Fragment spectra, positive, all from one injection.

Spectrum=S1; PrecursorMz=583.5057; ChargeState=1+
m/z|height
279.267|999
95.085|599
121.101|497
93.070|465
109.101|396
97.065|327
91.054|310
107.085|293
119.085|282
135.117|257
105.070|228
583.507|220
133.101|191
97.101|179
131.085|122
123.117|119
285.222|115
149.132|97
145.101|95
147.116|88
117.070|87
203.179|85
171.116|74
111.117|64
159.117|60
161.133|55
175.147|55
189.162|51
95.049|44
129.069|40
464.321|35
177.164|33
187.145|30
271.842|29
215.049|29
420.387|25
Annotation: Best ion formula, uncertain: C39H67O3+. It comes off at 3288 s.
Peak assignments: 91.054: C7H7+ | 93.070: C7H9+ | 95.049: C6H7O+ | 95.085: C7H11+ | 97.065: C6H9O+ | 97.101: C7H13+ | 105.070: C8H9+ | 107.085: C8H11+ | 109.101: C8H13+ | 111.117: C8H15+ | 117.070: C9H9+ | 119.085: C9H11+ | 121.101: C9H13+ | 123.117: C9H15+ | 129.069: C10H9+ | 131.085: C10H11+ | 133.101: C10H13+ | 135.117: C10H15+ | 145.101: C11H13+ | 147.116: C11H15+ | 149.132: C11H17+ | 159.117: C12H15+ | 171.116: C13H15+ | 175.147: C13H19+ | 203.179: C15H23+ | 279.267: C19H35O+ | 285.222: C20H29O+ | 583.507: C39H67O3+ precursor

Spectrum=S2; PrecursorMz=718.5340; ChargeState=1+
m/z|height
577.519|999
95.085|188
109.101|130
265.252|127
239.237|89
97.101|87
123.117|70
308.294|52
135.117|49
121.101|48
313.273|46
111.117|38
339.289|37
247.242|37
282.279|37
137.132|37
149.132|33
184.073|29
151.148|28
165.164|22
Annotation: Lipid: PE 34:1 (C39H76NO8P, [M+H]+). Sum composition; the individual chains are not resolved. It comes off at 3318 s.
Peak assignments: 95.085: C7H11+ | 97.101: C7H13+ | 109.101: C8H13+ | 121.101: C9H13+ | 123.117: C9H15+ | 135.117: C10H15+ | 239.237: C16H31O+ | 265.252: C18H33O+ | 308.294: C20H38NO+ | 313.273: C19H37O3+ | 577.519: C37H69O4+

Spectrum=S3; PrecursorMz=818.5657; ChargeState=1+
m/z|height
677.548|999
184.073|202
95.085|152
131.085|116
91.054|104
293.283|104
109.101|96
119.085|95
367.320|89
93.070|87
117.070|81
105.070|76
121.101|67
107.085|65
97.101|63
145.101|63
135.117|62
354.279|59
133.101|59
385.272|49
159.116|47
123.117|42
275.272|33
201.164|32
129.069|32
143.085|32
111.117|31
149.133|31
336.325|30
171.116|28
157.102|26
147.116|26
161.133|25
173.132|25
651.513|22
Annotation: The ion is C47H81NO8P+. Class: Glycerophospholipids. It comes off at 3349 s.
Peak assignments: 91.054: C7H7+ | 93.070: C7H9+ | 95.085: C7H11+ | 97.101: C7H13+ | 105.070: C8H9+ | 107.085: C8H11+ | 109.101: C8H13+ | 117.070: C9H9+ | 119.085: C9H11+ | 121.101: C9H13+ | 123.117: C9H15+ | 131.085: C10H11+ | 133.101: C10H13+ | 135.117: C10H15+ | 145.101: C11H13+ | 159.116: C12H15+ | 184.073: C5H15NO4P+ | 293.283: C20H37O+ | 354.279: C24H36NO+ | 367.320: C23H43O3+ | 385.272: C25H37O3+ | 677.548: C45H73O4+

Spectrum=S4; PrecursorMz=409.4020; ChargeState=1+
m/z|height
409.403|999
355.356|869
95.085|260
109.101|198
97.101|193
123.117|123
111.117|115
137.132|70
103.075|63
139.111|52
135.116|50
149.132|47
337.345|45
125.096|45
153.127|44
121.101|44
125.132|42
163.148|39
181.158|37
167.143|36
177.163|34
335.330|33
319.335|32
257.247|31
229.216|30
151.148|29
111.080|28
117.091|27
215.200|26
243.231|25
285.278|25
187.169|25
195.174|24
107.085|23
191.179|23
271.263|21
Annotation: C27H53O2+ fits the precursor and fragments; [M+H]+ of C27H52O2. Structure not assigned. It comes off at 3359 s.
Peak assignments: 95.085: C7H11+ | 97.101: C7H13+ | 103.075: C5H11O2+ | 109.101: C8H13+ | 111.117: C8H15+ | 121.101: C9H13+ | 123.117: C9H15+ | 125.096: C8H13O+ | 125.132: C9H17+ | 135.116: C10H15+ | 137.132: C10H17+ | 139.111: C9H15O+ | 149.132: C11H17+ | 153.127: C10H17O+ | 163.148: C12H19+ | 167.143: C11H19O+ | 181.158: C12H21O+ | 337.345: C23H45O+ (loss of C4H8O) | 355.356: C23H47O2+ (loss of C4H6) | 409.403: C27H53O2+ precursor

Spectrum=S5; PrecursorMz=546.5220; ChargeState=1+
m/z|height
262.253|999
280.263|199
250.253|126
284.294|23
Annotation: The ion is C36H68NO2+. Class: Fatty Acyls. It comes off at 3369 s.
Peak assignments: 250.253: C17H32N+ | 262.253: C18H32N+ | 280.263: C18H34NO+

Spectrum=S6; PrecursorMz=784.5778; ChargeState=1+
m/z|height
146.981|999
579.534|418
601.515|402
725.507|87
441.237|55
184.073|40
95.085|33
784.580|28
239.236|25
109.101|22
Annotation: Best ion formula, uncertain: C42H84NNaO8P+. Class: Glycerophospholipids. It comes off at 3417 s.
Peak assignments: 146.981: C2H5NaO4P+ | 441.237: C21H39NaO6P+ | 601.515: C37H70NaO4+ | 725.507: C39H75NaO8P+ (loss of C3H9N) | 784.580: C42H84NNaO8P+ precursor

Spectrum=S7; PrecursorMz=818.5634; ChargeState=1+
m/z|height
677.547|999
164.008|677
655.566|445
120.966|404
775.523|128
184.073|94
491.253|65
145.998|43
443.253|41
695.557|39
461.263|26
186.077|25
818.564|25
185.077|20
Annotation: The ion is C45H82NNaO8P+. Class: Glycerophospholipids. It comes off at 3488 s.
Peak assignments: 145.998: C2H6NNaO3P+ | 164.008: C2H8NNaO4P+ | 443.253: C21H41NaO6P+ | 491.253: C25H41NaO6P+ | 655.566: C43H75O4+ | 775.523: C43H77NaO8P+ (loss of C2H5N) | 818.564: C45H82NNaO8P+ precursor

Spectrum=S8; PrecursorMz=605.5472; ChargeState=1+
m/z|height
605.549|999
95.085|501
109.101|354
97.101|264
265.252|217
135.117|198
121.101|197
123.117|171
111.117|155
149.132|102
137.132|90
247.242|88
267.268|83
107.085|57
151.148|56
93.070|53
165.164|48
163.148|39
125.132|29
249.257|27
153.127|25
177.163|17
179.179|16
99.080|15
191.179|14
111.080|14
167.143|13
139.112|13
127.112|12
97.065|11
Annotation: The ion is C39H73O4+. Class: Glycerolipids. It comes off at 3496 s.
Peak assignments: 93.070: C7H9+ | 95.085: C7H11+ | 97.101: C7H13+ | 107.085: C8H11+ | 109.101: C8H13+ | 111.117: C8H15+ | 121.101: C9H13+ | 123.117: C9H15+ | 125.132: C9H17+ | 135.117: C10H15+ | 137.132: C10H17+ | 149.132: C11H17+ | 151.148: C11H19+ | 153.127: C10H17O+ | 163.148: C12H19+ | 165.164: C12H21+ | 247.242: C18H31+ | 249.257: C18H33+ | 265.252: C18H33O+ | 267.268: C18H35O+ | 605.549: C39H73O4+ precursor

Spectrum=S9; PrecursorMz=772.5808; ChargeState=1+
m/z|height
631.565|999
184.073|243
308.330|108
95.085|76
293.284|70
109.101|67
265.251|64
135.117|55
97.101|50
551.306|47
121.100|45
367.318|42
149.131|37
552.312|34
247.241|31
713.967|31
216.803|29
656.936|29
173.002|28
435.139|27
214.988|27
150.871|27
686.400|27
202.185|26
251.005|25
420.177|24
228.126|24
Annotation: The ion is C43H83NO8P+. Class: Glycerophospholipids. It comes off at 3507 s.
Peak assignments: 95.085: C7H11+ | 97.101: C7H13+ | 109.101: C8H13+ | 121.100: C9H13+ | 135.117: C10H15+ | 184.073: C5H15NO4P+ | 293.284: C20H37O+ | 308.330: C21H42N+ | 631.565: C41H75O4+

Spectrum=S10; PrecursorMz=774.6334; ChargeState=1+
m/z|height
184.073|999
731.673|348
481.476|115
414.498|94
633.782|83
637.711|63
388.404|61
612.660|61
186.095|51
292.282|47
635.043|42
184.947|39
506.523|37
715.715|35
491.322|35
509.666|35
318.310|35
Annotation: [M+H]+ of PC O-36:1, C44H88NO7P (rule-based lipid annotation). It comes off at 3540 s.
Peak assignments: 184.073: C5H15NO4P+

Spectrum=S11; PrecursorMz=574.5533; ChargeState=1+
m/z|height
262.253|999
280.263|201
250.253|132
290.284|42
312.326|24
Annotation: The ion is C38H72NO2+. Class: Fatty Acyls. It comes off at 3545 s.
Peak assignments: 250.253: C17H32N+ | 262.253: C18H32N+ | 280.263: C18H34NO+ | 290.284: C20H36N+

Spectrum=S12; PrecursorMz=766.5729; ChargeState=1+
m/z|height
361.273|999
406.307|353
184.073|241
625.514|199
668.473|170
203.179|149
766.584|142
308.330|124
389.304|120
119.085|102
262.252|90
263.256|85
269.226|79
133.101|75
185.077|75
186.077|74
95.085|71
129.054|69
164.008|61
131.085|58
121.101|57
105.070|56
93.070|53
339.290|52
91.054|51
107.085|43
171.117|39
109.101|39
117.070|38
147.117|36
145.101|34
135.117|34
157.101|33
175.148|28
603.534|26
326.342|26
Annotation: The ion is C44H81NO7P+. Class: Glycerophospholipids. It comes off at 3550 s.
Peak assignments: 91.054: C7H7+ | 93.070: C7H9+ | 95.085: C7H11+ | 105.070: C8H9+ | 107.085: C8H11+ | 119.085: C9H11+ | 121.101: C9H13+ | 129.054: C6H9O3+ | 131.085: C10H11+ | 133.101: C10H13+ | 184.073: C5H15NO4P+ | 203.179: C15H23+ | 262.252: C18H32N+ | 269.226: C20H29+ | 308.330: C21H42N+ | 339.290: C21H39O3+ | 361.273: C23H37O3+ | 389.304: C25H41O3+ | 406.307: C21H45NO4P+ | 625.514: C34H74O7P+

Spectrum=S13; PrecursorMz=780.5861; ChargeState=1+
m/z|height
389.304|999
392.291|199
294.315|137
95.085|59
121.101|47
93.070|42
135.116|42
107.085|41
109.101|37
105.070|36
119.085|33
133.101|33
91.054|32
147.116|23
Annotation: The ion is C45H83NO7P+. Class: Glycerophospholipids. It comes off at 3580 s.
Peak assignments: 93.070: C7H9+ | 95.085: C7H11+ | 107.085: C8H11+ | 121.101: C9H13+ | 135.116: C10H15+ | 294.315: C20H40N+ | 389.304: C25H41O3+ | 392.291: C20H43NO4P+

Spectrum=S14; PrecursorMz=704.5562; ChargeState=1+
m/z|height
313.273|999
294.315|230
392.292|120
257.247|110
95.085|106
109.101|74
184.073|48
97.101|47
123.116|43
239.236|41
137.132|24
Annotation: [M+H]+ of PE O-34:1, C39H78NO7P. It comes off at 3633 s.
Peak assignments: 95.085: C7H11+ | 97.101: C7H13+ | 109.101: C8H13+ | 123.116: C9H15+ | 184.073: C5H15NO4P+ | 239.236: C16H31O+ | 257.247: C16H33O2+ | 294.315: C20H40N+ | 313.273: C19H37O3+ | 392.292: C20H43NO4P+

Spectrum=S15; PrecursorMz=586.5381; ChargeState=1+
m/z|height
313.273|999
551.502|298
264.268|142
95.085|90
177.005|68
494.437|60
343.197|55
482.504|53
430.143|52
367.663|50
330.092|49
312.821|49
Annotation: [M+NH4]+ of DG 16:0_16:0, C35H68O5 (rule-based lipid annotation). It comes off at 3639 s.
Peak assignments: 95.085: C7H11+ | 264.268: C18H34N+ | 313.273: C19H37O3+ | 551.502: C35H67O4+ (loss of H2O + NH3)

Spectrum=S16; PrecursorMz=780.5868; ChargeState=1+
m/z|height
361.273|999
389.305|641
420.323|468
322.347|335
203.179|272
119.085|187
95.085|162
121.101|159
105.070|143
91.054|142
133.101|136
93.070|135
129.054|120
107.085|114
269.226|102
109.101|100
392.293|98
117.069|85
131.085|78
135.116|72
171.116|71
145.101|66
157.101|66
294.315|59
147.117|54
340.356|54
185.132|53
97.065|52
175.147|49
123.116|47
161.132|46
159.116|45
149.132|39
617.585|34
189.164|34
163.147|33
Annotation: The ion is C45H83NO7P+. Class: Glycerophospholipids. It comes off at 3640 s.
Peak assignments: 91.054: C7H7+ | 93.070: C7H9+ | 95.085: C7H11+ | 97.065: C6H9O+ | 105.070: C8H9+ | 107.085: C8H11+ | 109.101: C8H13+ | 117.069: C9H9+ | 119.085: C9H11+ | 121.101: C9H13+ | 123.116: C9H15+ | 129.054: C6H9O3+ | 131.085: C10H11+ | 133.101: C10H13+ | 135.116: C10H15+ | 145.101: C11H13+ | 147.117: C11H15+ | 157.101: C12H13+ | 159.116: C12H15+ | 161.132: C12H17+ | 171.116: C13H15+ | 175.147: C13H19+ | 185.132: C14H17+ | 203.179: C15H23+ | 269.226: C20H29+ | 294.315: C20H40N+ | 322.347: C22H44N+ | 340.356: C22H46NO+ | 361.273: C23H37O3+ | 389.305: C25H41O3+ | 420.323: C22H47NO4P+

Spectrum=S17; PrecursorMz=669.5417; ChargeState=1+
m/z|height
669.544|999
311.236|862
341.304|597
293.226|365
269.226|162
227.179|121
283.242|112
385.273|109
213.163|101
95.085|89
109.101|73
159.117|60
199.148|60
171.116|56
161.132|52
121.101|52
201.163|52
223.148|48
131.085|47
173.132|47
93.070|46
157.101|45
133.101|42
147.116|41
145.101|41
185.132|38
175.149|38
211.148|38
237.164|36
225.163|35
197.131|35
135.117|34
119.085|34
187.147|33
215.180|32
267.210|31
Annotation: C43H72O5, seen as [M+H]+: DG 18:0_22:6. Double-bond positions are not determined. It comes off at 3652 s.
Peak assignments: 95.085: C7H11+ | 109.101: C8H13+ | 119.085: C9H11+ | 121.101: C9H13+ | 131.085: C10H11+ | 133.101: C10H13+ | 135.117: C10H15+ | 145.101: C11H13+ | 147.116: C11H15+ | 157.101: C12H13+ | 159.117: C12H15+ | 161.132: C12H17+ | 171.116: C13H15+ | 173.132: C13H17+ | 175.149: C13H19+ | 185.132: C14H17+ | 187.147: C14H19+ | 197.131: C15H17+ | 199.148: C15H19+ | 201.163: C15H21+ | 211.148: C16H19+ | 213.163: C16H21+ | 215.180: C16H23+ | 223.148: C17H19+ | 225.163: C17H21+ | 227.179: C17H23+ | 237.164: C18H21+ | 267.210: C20H27+ | 269.226: C20H29+ | 283.242: C21H31+ | 293.226: C22H29+ | 311.236: C22H31O+ | 341.304: C21H41O3+ | 385.273: C25H37O3+ | 669.544: C43H73O5+ precursor

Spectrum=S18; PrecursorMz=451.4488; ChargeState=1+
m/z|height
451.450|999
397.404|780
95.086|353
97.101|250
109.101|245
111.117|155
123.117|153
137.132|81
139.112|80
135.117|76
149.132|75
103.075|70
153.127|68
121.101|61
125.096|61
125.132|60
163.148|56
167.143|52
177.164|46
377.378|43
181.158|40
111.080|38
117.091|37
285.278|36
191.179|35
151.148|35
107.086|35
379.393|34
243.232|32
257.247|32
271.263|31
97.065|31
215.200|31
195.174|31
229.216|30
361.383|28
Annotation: Best ion formula, uncertain: C30H59O2+. Another ion of the same compound would help confirm this. It comes off at 3659 s.
Peak assignments: 95.086: C7H11+ | 97.065: C6H9O+ | 97.101: C7H13+ | 103.075: C5H11O2+ | 107.086: C8H11+ | 109.101: C8H13+ | 111.080: C7H11O+ | 111.117: C8H15+ | 117.091: C6H13O2+ | 121.101: C9H13+ | 123.117: C9H15+ | 125.096: C8H13O+ | 125.132: C9H17+ | 135.117: C10H15+ | 137.132: C10H17+ | 139.112: C9H15O+ | 149.132: C11H17+ | 151.148: C11H19+ | 153.127: C10H17O+ | 163.148: C12H19+ | 167.143: C11H19O+ | 177.164: C13H21+ | 181.158: C12H21O+ | 191.179: C14H23+ | 243.232: C15H31O2+ | 257.247: C16H33O2+ | 271.263: C17H35O2+ | 285.278: C18H37O2+ | 377.378: C26H49O+ (loss of C4H10O) | 379.393: C26H51O+ (loss of C4H8O) | 397.404: C26H53O2+ (loss of C4H6) | 451.450: C30H59O2+ precursor

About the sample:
Source: Mus musculus
MS platform: LTQ Orbitrap Velos
Study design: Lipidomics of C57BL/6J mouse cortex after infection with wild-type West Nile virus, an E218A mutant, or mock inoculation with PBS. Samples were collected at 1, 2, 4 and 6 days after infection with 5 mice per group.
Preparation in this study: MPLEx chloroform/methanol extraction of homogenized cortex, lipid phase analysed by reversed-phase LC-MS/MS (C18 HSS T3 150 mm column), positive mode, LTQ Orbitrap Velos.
This injection: material: brain cortex; extract: MPLEx chloroform/methanol, lipid phase; time: 4 days; treatment: West Nile virus E218A mutant; strain: C57BL/6J; method: LC-MS/MS lipidomics, positive mode, C18 150 mm
Data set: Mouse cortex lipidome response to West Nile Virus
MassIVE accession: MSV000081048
